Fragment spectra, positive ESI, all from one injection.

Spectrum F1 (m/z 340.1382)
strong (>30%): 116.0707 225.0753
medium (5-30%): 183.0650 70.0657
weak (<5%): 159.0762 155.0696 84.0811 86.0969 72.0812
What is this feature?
The ion is C16H22NO7+. Class: Phenylpropanoic acids. RT 5.7 min.
Fragment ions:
m/z 70.0657 C4H8N+
m/z 116.0707 C5H10NO2+
m/z 183.0650 C9H11O4+ loss of C7H11NO3
m/z 225.0753 C11H13O5+ loss of C5H9NO2

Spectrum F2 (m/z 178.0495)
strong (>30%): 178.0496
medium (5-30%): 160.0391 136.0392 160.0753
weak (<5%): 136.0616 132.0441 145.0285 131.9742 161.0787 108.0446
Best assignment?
The ion is C9H8NO3+. RT 5.6 min.
Possible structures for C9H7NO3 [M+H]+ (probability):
0.08 2-hydroxy-1H-indole-3-carboxylic acid, O=C(O)c1c(O)[nH]c2ccccc12
0.06 ABOA, CC(=O)c1cccc2oc(=O)[nH]c12
0.86 other
Fragment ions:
m/z 108.0446 C6H6NO+ loss of C3H2O2
m/z 132.0441 C8H6NO+ loss of CH2O2
m/z 136.0392 C7H6NO2+ loss of C2H2O
m/z 160.0391 C9H6NO2+ loss of H2O
m/z 178.0496 C9H8NO3+ precursor

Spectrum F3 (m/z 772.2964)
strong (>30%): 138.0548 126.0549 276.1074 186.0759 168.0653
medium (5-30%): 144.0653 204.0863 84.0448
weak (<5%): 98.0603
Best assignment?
The ion is C30H50N3O20+. Class: Organooxygen compounds. RT 5.6 min.
Fragment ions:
m/z 84.0448 C4H6NO+
m/z 126.0549 C6H8NO2+
m/z 138.0548 C7H8NO2+
m/z 144.0653 C6H10NO3+
m/z 168.0653 C8H10NO3+
m/z 186.0759 C8H12NO4+
m/z 204.0863 C8H14NO5+
m/z 276.1074 C11H18NO7+

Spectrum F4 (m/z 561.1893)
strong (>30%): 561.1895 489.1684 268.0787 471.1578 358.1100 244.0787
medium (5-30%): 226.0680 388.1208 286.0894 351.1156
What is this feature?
[M+Na]+ of C21H34N2O14: (NAG)(DAM)-None, CC(=O)NC1C(OC2C(COC(C)=O)OC(O)C(NC(C)=O)C2OC(C)C(=O)O)OC(CO)C(O)C1O, or an isomer much like it. Class: Organooxygen compounds. RT 5.6 min.
Possible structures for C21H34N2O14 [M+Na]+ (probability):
0.48 (NAG)(DAM)-None, CC(=O)NC1C(OC2C(COC(C)=O)OC(O)C(NC(C)=O)C2OC(C)C(=O)O)OC(CO)C(O)C1O
0.07 (DAG)(NAM)-None, CC(=O)NC1C(OC2C(CO)OC(O)C(NC(C)=O)C2OC(C)C(=O)O)OC(COC(C)=O)C(O)C1O
0.45 other
Fragment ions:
m/z 226.0680 C8H13NNaO5+
m/z 244.0787 C8H15NNaO6+
m/z 268.0787 C10H15NNaO6+
m/z 286.0894 C10H17NNaO7+
m/z 351.1156 C14H20N2NaO7+
m/z 358.1100 C13H21NNaO9+
m/z 388.1208 C14H23NNaO10+ loss of C7H11NO4
m/z 471.1578 C18H28N2NaO11+ loss of C3H6O3
m/z 489.1684 C18H30N2NaO12+ loss of C3H4O2
m/z 561.1895 C21H34N2NaO14+ precursor

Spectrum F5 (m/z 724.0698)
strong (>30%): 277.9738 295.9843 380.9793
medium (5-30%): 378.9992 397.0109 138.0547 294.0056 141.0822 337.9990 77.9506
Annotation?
Not annotated. RT 5.7 min.

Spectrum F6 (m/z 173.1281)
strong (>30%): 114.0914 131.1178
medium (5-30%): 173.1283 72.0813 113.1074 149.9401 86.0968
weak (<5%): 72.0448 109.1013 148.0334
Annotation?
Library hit: N-(4-acetamidobutyl)acetamide; C8H16N2O2; [M+H]+; C(CCCNC(C)=O)NC(C)=O. Belongs to Organic acids and derivatives > Carboxylic acids and derivatives. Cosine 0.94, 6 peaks. RT 5.6 min.
Fragment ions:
m/z 72.0448 C3H6NO+ loss of C5H11NO
m/z 72.0813 C4H10N+ loss of C4H7NO2
m/z 113.1074 C6H13N2+ loss of C2H4O2
m/z 114.0914 C6H12NO+ from *CCCCNC(C)=O
m/z 131.1178 C6H15N2O+ loss of C2H2O
m/z 173.1283 C8H17N2O2+ precursor

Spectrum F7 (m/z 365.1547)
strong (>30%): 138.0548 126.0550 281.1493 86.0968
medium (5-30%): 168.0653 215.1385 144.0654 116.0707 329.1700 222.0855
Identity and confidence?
C14H25N2O9+; most likely C14H24N2O9 as [M+H]+. No structure assigned. Class: Organooxygen compounds. RT 5.5 min.
Fragment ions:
m/z 86.0968 C5H12N+
m/z 116.0707 C5H10NO2+
m/z 126.0550 C6H8NO2+
m/z 138.0548 C7H8NO2+
m/z 144.0654 C6H10NO3+
m/z 168.0653 C8H10NO3+ loss of C6H15NO6
m/z 215.1385 C10H19N2O3+ loss of C4H6O6

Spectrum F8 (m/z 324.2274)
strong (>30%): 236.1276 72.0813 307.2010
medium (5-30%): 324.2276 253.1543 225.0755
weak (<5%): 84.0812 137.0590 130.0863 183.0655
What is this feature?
C17H30N3O3+; most likely C17H29N3O3 as [M+H]+. No structure assigned. RT 5.5 min.
Possible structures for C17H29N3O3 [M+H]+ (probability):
0.19 COc1cc(CCC(=O)NCCCNCCCCN)ccc1O (in silico)
0.03 COc1cc(CCC(=O)NCCCCNCCCN)ccc1O (in silico)
0.78 other
Fragment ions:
m/z 72.0813 C4H10N+
m/z 84.0812 C5H10N+
m/z 137.0590 C8H9O2+ loss of C9H21N3O
m/z 236.1276 C13H18NO3+ loss of C4H12N2
m/z 253.1543 C13H21N2O3+ loss of C4H9N
m/z 307.2010 C17H27N2O3+ loss of NH3
m/z 324.2276 C17H30N3O3+ precursor

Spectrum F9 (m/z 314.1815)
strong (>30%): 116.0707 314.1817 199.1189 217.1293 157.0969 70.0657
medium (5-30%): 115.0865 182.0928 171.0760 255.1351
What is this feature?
C13H24N5O4+; most likely C13H23N5O4 as [M+H]+. No structure assigned. Class: Polypeptides. RT 5.6 min.
Possible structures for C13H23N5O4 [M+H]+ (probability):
0.21 CC(=O)NC(CCCNC(=N)N)C(=O)N1CCCC1C(=O)O (in silico)
0.79 other
Fragment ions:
m/z 70.0657 C4H8N+
m/z 115.0865 C5H11N2O+ loss of C8H13N3O3
m/z 116.0707 C5H10NO2+ loss of C8H14N4O2
m/z 157.0969 C7H13N2O2+ loss of C6H11N3O2
m/z 171.0760 C7H11N2O3+ loss of C6H13N3O
m/z 182.0928 C8H12N3O2+ loss of C5H12N2O2
m/z 199.1189 C8H15N4O2+ loss of C5H9NO2
m/z 217.1293 C8H17N4O3+ loss of C5H7NO
m/z 314.1817 C13H24N5O4+ precursor

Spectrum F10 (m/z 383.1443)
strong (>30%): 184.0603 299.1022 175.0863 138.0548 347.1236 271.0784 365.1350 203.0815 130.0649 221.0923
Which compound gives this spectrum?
C17H23N2O8+; most likely C17H22N2O8 as [M+H]+. No structure assigned. RT 5.5 min.
Fragment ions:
m/z 130.0649 C9H8N+
m/z 138.0548 C7H8NO2+
m/z 175.0863 C10H11N2O+
m/z 184.0603 C8H10NO4+ loss of C9H13NO4
m/z 203.0815 C11H11N2O2+ loss of C6H12O6
m/z 221.0923 C11H13N2O3+ loss of C6H10O5
m/z 299.1022 C16H15N2O4+ loss of CH8O4
m/z 347.1236 C17H19N2O6+ loss of 2 H2O
m/z 365.1350 C17H21N2O7+ loss of H2O

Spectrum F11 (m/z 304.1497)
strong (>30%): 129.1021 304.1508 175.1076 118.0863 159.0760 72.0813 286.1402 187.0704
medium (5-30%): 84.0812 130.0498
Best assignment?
C12H22N3O6+; most likely C12H21N3O6 as [M+H]+. No structure assigned. Class: Carboxylic acids and derivatives. RT 5.5 min.
Possible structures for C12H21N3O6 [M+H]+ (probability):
0.18 CC(C)C(NC(=O)CNC(=O)CCC(N)C(=O)O)C(=O)O (in silico)
0.05 Glu-Gly-Val, CC(C)C(NC(=O)CNC(=O)C(N)CCC(=O)O)C(=O)O
0.77 other
Fragment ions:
m/z 72.0813 C4H10N+
m/z 84.0812 C5H10N+
m/z 118.0863 C5H12NO2+ loss of C7H10N2O4
m/z 129.1021 C6H13N2O+ loss of C6H9NO5
m/z 130.0498 C5H8NO3+ loss of C7H14N2O3
m/z 159.0760 C6H11N2O3+ loss of C6H11NO3
m/z 175.1076 C7H15N2O3+ loss of C5H7NO3
m/z 187.0704 C7H11N2O4+ loss of C5H11NO2
m/z 286.1402 C12H20N3O5+ loss of H2O
m/z 304.1508 C12H22N3O6+ precursor

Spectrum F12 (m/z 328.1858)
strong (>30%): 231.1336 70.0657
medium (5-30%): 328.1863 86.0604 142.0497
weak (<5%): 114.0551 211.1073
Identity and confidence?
C15H26N3O5+; most likely C15H25N3O5 as [M+H]+. No structure assigned. RT 5.6 min.
Possible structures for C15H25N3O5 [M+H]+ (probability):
0.20 CC(C)C(NC(=O)C1CC(O)CN1C(=O)C1CCCN1)C(=O)O (in silico)
0.80 other
Fragment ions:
m/z 70.0657 C4H8N+
m/z 86.0604 C4H8NO+
m/z 142.0497 C6H8NO3+ loss of C9H18N2O2
m/z 231.1336 C10H19N2O4+ loss of C5H7NO
m/z 328.1863 C15H26N3O5+ precursor

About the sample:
Organism or sample type: Mus musculus
Treatment: high-fat diet
Data set: The effect of Hyperoside in High-fat Fed mus on Metabolism
Keywords: hyperin, intestinal flora, transcriptomics, metabolomics
MassIVE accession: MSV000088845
